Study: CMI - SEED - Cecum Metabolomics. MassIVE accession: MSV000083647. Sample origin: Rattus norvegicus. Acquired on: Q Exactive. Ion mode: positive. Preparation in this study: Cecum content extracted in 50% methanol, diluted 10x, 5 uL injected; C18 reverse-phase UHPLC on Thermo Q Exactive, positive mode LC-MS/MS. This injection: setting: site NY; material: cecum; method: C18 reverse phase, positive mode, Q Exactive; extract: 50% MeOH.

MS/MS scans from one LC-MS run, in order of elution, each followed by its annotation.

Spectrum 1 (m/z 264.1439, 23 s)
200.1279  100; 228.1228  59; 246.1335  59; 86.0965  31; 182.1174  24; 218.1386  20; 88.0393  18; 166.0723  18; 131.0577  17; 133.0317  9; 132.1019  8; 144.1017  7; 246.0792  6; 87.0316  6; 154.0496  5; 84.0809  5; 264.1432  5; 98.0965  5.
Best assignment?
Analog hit: a known compound | CC(C)CC(NC(C=O)C(O)C(O)C(O)CO)C(=O)O | [M+H]+ | delta -30.0106 | -CH2O. Ion C11H22NO6+, neutral C11H21NO6. Treat the relationship as a lead only.
Peaks: 86.0965 C5H12N+ (C6H10O6 lost); 88.0393 C3H6NO2+ (C8H16O4 lost); 98.0965 C6H12N+ (C5H10O6 lost); 132.1019 C6H14NO2+ (C5H8O4 lost); 144.1017 C7H14NO2+ (C4H8O4 lost); 182.1174 C10H16NO2+ (CH6O4 lost); 200.1279 C10H18NO3+ (CH2O2 + H2O lost); 218.1386 C10H20NO4+ (CH2O2 lost); 228.1228 C11H18NO4+ (2 H2O lost); 246.1335 C11H20NO5+ (H2O lost); 264.1432 C11H22NO6+ precursor

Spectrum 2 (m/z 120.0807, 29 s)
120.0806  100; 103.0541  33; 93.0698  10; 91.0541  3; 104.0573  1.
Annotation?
Composition C8H10N+; not identified further.
Peaks: 91.0541 C7H7+ (CH3N lost); 93.0698 C7H9+ (HCN lost); 103.0541 C8H7+ (NH3 lost); 120.0806 C8H10N+ precursor

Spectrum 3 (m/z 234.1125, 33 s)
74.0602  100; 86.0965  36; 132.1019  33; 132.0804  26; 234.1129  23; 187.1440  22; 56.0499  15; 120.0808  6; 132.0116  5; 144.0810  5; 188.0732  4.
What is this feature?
Tentative composition C13H16NO3+.
Peaks: 56.0499 C3H6N+ (C10H10O3 lost); 74.0602 C3H8NO+ (C10H8O2 lost); 86.0965 C5H12N+ (C8H4O3 lost); 120.0808 C8H10N+ (C5H6O3 lost); 132.0804 C9H10N+ (C4H6O3 lost); 144.0810 C10H10N+ (C3H6O3 lost); 234.1129 C13H16NO3+ precursor

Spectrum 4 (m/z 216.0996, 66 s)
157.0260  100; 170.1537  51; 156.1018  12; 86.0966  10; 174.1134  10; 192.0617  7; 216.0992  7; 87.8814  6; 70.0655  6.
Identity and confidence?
Composition C11H15NNaO2+; not identified further. This ion alone may not settle the call.
Peaks: 70.0655 C4H8N+ (C7H7NaO2 lost); 86.0966 C5H12N+ (C6H3NaO2 lost); 156.1018 C8H14NO2+ (C3HNa lost); 157.0260 C8H6NaO2+ (C3H9N lost); 216.0992 C11H15NNaO2+ precursor

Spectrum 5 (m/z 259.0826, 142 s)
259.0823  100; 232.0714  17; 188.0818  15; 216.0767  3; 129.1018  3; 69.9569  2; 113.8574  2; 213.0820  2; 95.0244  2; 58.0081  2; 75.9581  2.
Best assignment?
C12H11N4O3+; most likely C12H10N4O3 as [M+H]+. No structure assigned. Likely class: Pteridines and derivatives.
Structure candidates for C12H10N4O3 [M+H]+, most likely first: 8-methoxy-7-methyl-1H-benzo[g]pteridine-2,4-dione, COc1cc2nc3[nH]c(=O)[nH]c(=O)c3nc2cc1C: 9%; 11-hydroxylumichrome, Cc1cc2nc3[nH]c(=O)[nH]c(=O)c3nc2cc1CO: 7%; none of these: 84%
Peaks: 95.0244 C4H3N2O+ (C8H8N2O2 lost); 188.0818 C10H10N3O+ (C2HNO2 lost); 216.0767 C11H10N3O2+ (HNCO lost); 232.0714 C11H10N3O3+ (HCN lost); 259.0823 C12H11N4O3+ precursor

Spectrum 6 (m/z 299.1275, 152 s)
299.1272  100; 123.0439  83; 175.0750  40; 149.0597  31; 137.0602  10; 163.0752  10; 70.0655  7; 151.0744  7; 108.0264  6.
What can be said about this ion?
Composition C18H19O4+; not identified further.
Peaks: 123.0439 C7H7O2+ (C11H12O2 lost); 137.0602 C8H9O2+ (C10H10O2 lost); 149.0597 C9H9O2+ (C9H10O2 lost); 151.0744 C9H11O2+ (C9H8O2 lost); 163.0752 C10H11O2+ (C8H8O2 lost); 175.0750 C11H11O2+ (C7H8O2 lost); 299.1272 C18H19O4+ precursor

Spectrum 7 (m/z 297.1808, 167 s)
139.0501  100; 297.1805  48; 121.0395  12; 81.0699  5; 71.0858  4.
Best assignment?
Formula only (level 4): C15H24N2O4, [M+H]+.
Peaks: 71.0858 C5H11+; 81.0699 C6H9+; 121.0395 C6H5N2O+ (C9H20O3 lost); 139.0501 C6H7N2O2+ (C9H18O2 lost); 297.1805 C15H25N2O4+ precursor

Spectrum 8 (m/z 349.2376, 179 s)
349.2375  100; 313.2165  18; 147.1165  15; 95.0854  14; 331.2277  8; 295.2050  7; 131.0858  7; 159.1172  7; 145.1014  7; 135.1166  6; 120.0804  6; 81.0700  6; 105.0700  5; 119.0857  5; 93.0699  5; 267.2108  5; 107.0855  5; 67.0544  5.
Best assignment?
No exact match. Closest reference: cholic acid, CC(CCC(=O)O)C1CCC2C3C(O)CC4CC(O)CCC4(C)C3CC(O)C12C ([M+H-H2O]+ 391.2843), shifted by -42.0470 (-C3H6). Ion formula C21H33O4+. The formula is firmer than the structure.
Peaks: 67.0544 C5H7+; 81.0700 C6H9+; 93.0699 C7H9+; 95.0854 C7H11+; 105.0700 C8H9+; 107.0855 C8H11+; 119.0857 C9H11+; 131.0858 C10H11+; 135.1166 C10H15+; 145.1014 C11H13+; 147.1165 C11H15+; 159.1172 C12H15+ (C9H18O4 lost); 267.2108 C20H27+ (CH6O4 lost); 295.2050 C21H27O+ (3 H2O lost); 313.2165 C21H29O2+ (2 H2O lost); 331.2277 C21H31O3+ (H2O lost); 349.2375 C21H33O4+ precursor
